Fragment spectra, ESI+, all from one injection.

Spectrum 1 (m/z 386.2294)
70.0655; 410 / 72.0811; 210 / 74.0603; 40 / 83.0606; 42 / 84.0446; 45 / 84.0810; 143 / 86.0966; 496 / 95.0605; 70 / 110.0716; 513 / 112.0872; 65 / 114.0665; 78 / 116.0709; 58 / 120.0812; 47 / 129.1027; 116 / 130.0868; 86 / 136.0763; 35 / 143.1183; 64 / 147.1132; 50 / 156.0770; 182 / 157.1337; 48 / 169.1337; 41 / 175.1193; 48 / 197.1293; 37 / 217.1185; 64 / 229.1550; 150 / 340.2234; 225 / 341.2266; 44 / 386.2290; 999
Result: Ion C18H32N3O6+, likely [M+H]+ of C18H31N3O6; structure open. Estimated probability 0.84. Eluted at 1.6 min.
Peak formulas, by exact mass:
- 386.2290 C18H32N3O6+ (precursor)
- 340.2234 C17H30N3O4+
- 229.1550 C11H21N2O3+
- 217.1185 C9H17N2O4+
- 197.1293 C10H17N2O2+
- 169.1337 C9H17N2O+
- 157.1337 C8H17N2O+
- 156.0770 C6H10N3O2+
- 147.1132 C6H15N2O2+
- 143.1183 C7H15N2O+
- 136.0763 C8H10NO+
- 130.0868 C6H12NO2+
- 129.1027 C6H13N2O+
- 120.0812 C8H10N+
- 116.0709 C5H10NO2+
- 114.0665 C4H8N3O+
- 112.0872 C5H10N3+
- 110.0716 C5H8N3+
- 95.0605 C5H7N2+
- 86.0966 C5H12N+
- 84.0810 C5H10N+
- 84.0446 C4H6NO+
- 83.0606 C4H7N2+
- 74.0603 C3H8NO+
- 72.0811 C4H10N+
- 70.0655 C4H8N+

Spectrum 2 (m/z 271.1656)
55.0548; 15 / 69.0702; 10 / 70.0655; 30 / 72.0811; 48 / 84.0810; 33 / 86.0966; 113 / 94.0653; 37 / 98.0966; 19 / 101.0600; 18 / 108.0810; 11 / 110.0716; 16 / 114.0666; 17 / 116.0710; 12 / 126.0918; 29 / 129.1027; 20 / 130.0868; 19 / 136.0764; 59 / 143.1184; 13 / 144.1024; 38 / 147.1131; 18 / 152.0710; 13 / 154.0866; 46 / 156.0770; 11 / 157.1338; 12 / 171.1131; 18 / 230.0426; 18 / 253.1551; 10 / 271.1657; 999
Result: Tentative composition C13H23N2O4+. Estimated probability 0.50. Eluted at 1.8 min.
Peak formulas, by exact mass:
- 271.1657 C13H23N2O4+ (precursor)
- 253.1551 C13H21N2O3+
- 171.1131 C8H15N2O2+
- 157.1338 C8H17N2O+
- 154.0866 C8H12NO2+
- 152.0710 C8H10NO2+
- 147.1131 C6H15N2O2+
- 144.1024 C7H14NO2+
- 143.1184 C7H15N2O+
- 136.0764 C8H10NO+
- 130.0868 C6H12NO2+
- 129.1027 C6H13N2O+
- 126.0918 C7H12NO+
- 116.0710 C5H10NO2+
- 108.0810 C7H10N+
- 101.0600 C5H9O2+
- 98.0966 C6H12N+
- 94.0653 C6H8N+
- 86.0966 C5H12N+
- 84.0810 C5H10N+
- 72.0811 C4H10N+
- 70.0655 C4H8N+
- 69.0702 C5H9+
- 55.0548 C4H7+

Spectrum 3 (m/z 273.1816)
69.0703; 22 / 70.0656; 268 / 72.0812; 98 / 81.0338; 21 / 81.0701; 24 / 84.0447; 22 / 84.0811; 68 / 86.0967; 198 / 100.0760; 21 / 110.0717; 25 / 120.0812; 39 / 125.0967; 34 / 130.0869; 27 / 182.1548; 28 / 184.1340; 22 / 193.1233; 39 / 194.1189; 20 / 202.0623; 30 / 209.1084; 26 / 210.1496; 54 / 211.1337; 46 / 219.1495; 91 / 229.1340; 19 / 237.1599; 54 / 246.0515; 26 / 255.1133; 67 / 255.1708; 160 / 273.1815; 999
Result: Tentative composition C13H25N2O4+. Estimated probability 0.78. Eluted at 2.0 min.
Peak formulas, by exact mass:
- 273.1815 C13H25N2O4+ (precursor)
- 255.1708 C13H23N2O3+
- 237.1599 C13H21N2O2+
- 219.1495 C13H19N2O+
- 211.1337 C12H19O3+
- 210.1496 C12H20NO2+
- 194.1189 C11H16NO2+
- 193.1233 C12H17O2+
- 184.1340 C10H18NO2+
- 182.1548 C11H20NO+
- 130.0869 C6H12NO2+
- 125.0967 C8H13O+
- 120.0812 C8H10N+
- 100.0760 C5H10NO+
- 86.0967 C5H12N+
- 84.0811 C5H10N+
- 84.0447 C4H6NO+
- 81.0701 C6H9+
- 81.0338 C5H5O+
- 72.0812 C4H10N+
- 70.0656 C4H8N+
- 69.0703 C5H9+

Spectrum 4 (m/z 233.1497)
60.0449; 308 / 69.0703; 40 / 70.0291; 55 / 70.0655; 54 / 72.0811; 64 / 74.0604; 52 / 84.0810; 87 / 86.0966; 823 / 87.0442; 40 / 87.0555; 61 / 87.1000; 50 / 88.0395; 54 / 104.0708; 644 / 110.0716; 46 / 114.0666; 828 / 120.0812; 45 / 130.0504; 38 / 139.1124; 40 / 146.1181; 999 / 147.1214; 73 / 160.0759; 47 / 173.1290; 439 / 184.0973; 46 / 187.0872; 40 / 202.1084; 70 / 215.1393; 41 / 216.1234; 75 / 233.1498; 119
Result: Ion C10H21N2O4+, likely [M+H]+ of C10H20N2O4; structure open. Likely class: Carboxylic acids and derivatives. Estimated probability 0.97. Eluted at 1.7 min.
Peak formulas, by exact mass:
- 233.1498 C10H21N2O4+ (precursor)
- 216.1234 C10H18NO4+
- 215.1393 C10H19N2O3+
- 202.1084 C9H16NO4+
- 184.0973 C9H14NO3+
- 173.1290 C8H17N2O2+
- 146.1181 C7H16NO2+
- 139.1124 C9H15O+
- 120.0812 C8H10N+
- 104.0708 C4H10NO2+
- 88.0395 C3H6NO2+
- 87.0555 C3H7N2O+
- 86.0966 C5H12N+
- 84.0810 C5H10N+
- 74.0604 C3H8NO+
- 72.0811 C4H10N+
- 70.0655 C4H8N+
- 70.0291 C3H4NO+
- 60.0449 C2H6NO+

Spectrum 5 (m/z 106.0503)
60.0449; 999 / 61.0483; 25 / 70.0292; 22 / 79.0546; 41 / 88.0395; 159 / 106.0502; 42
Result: SERINE, NC(CO)C(=O)O; C3H7NO3, [M+H]+. No standard was run. Likely class: Carboxylic acids and derivatives. Estimated probability 0.92. Eluted at 1.8 min.
Peak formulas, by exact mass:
- 106.0502 C3H8NO3+ (precursor)
- 88.0395 C3H6NO2+
- 60.0449 C2H6NO+
Ranked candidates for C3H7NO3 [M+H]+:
- SERINE, NC(CO)C(=O)O (92%)
- other (8%)

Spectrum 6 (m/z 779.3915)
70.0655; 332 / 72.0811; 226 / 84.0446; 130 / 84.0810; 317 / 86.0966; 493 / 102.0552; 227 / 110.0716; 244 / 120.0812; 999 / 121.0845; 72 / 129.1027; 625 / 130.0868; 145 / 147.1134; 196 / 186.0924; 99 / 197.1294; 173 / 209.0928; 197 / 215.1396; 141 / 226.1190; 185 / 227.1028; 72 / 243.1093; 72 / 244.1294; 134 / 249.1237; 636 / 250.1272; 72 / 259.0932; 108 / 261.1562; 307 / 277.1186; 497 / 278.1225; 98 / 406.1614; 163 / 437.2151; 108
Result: Ion C35H55N8O12+, likely [M+H]+ of C35H54N8O12; structure open. Likely class: Carboxylic acids and derivatives. Estimated probability 0.97. Eluted at 1.7 min.
Peak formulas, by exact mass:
- 277.1186 C14H17N2O4+
- 261.1562 C10H21N4O4+
- 259.0932 C10H15N2O6+
- 249.1237 C13H17N2O3+
- 244.1294 C10H18N3O4+
- 243.1093 C9H15N4O4+
- 227.1028 C10H15N2O4+
- 226.1190 C10H16N3O3+
- 215.1396 C10H19N2O3+
- 209.0928 C10H13N2O3+
- 197.1294 C10H17N2O2+
- 186.0924 C12H12NO+
- 147.1134 C6H15N2O2+
- 130.0868 C6H12NO2+
- 129.1027 C6H13N2O+
- 120.0812 C8H10N+
- 110.0716 C5H8N3+
- 102.0552 C4H8NO2+
- 86.0966 C5H12N+
- 84.0810 C5H10N+
- 84.0446 C4H6NO+
- 72.0811 C4H10N+
- 70.0655 C4H8N+

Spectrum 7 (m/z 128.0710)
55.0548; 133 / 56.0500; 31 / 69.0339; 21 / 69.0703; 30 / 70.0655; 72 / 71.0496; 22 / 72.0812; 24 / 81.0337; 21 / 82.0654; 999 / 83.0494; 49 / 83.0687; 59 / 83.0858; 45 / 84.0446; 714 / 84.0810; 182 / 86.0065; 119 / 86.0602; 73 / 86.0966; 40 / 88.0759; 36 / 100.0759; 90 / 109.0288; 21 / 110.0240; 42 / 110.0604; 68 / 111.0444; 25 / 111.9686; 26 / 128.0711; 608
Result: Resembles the [M+H-H2O]+ spectrum of 5-aminopentanoate (NCCCCC(=O)O, m/z 100.0757); the precursor differs by +CO. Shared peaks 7, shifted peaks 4. That gives C6H10NO2+. The link is tentative. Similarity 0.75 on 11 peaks. Eluted at 1.7 min.
Peak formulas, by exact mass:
- 128.0711 C6H10NO2+ (precursor)
- 111.0444 C6H7O2+
- 110.0604 C6H8NO+
- 100.0759 C5H10NO+
- 86.0602 C4H8NO+
- 84.0446 C4H6NO+
- 83.0494 C5H7O+
- 82.0654 C5H8N+
- 72.0812 C4H10N+
- 56.0500 C3H6N+
- 55.0548 C4H7+

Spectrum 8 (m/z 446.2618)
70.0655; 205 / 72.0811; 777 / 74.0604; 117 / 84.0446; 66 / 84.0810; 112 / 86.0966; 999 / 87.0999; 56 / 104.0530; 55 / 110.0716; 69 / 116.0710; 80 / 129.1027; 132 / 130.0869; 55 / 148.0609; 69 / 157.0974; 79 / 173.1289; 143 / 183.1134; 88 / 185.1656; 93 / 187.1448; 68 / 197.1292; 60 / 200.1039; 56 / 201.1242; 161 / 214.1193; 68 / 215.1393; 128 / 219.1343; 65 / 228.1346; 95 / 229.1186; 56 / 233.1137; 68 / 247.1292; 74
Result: Ion C19H36N5O7+, likely [M+H]+ of C19H35N5O7; structure open. Estimated probability 0.92. Eluted at 1.6 min.
Peak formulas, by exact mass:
- 247.1292 C10H19N2O5+
- 233.1137 C9H17N2O5+
- 229.1186 C10H17N2O4+
- 228.1346 C10H18N3O3+
- 219.1343 C9H19N2O4+
- 215.1393 C10H19N2O3+
- 214.1193 C9H16N3O3+
- 201.1242 C9H17N2O3+
- 200.1039 C8H14N3O3+
- 197.1292 C10H17N2O2+
- 187.1448 C9H19N2O2+
- 185.1656 C10H21N2O+
- 183.1134 C9H15N2O2+
- 173.1289 C8H17N2O2+
- 157.0974 C7H13N2O2+
- 148.0609 C5H10NO4+
- 130.0869 C6H12NO2+
- 129.1027 C6H13N2O+
- 116.0710 C5H10NO2+
- 110.0716 C5H8N3+
- 86.0966 C5H12N+
- 84.0810 C5H10N+
- 84.0446 C4H6NO+
- 74.0604 C3H8NO+
- 72.0811 C4H10N+
- 70.0655 C4H8N+

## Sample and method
Organism: Mus musculus
Mass spectrometer: Q-Exactive
Genotype: Apoe knockout
Material: feces
Dataset: ApoEKO IHC mousegut
Accession: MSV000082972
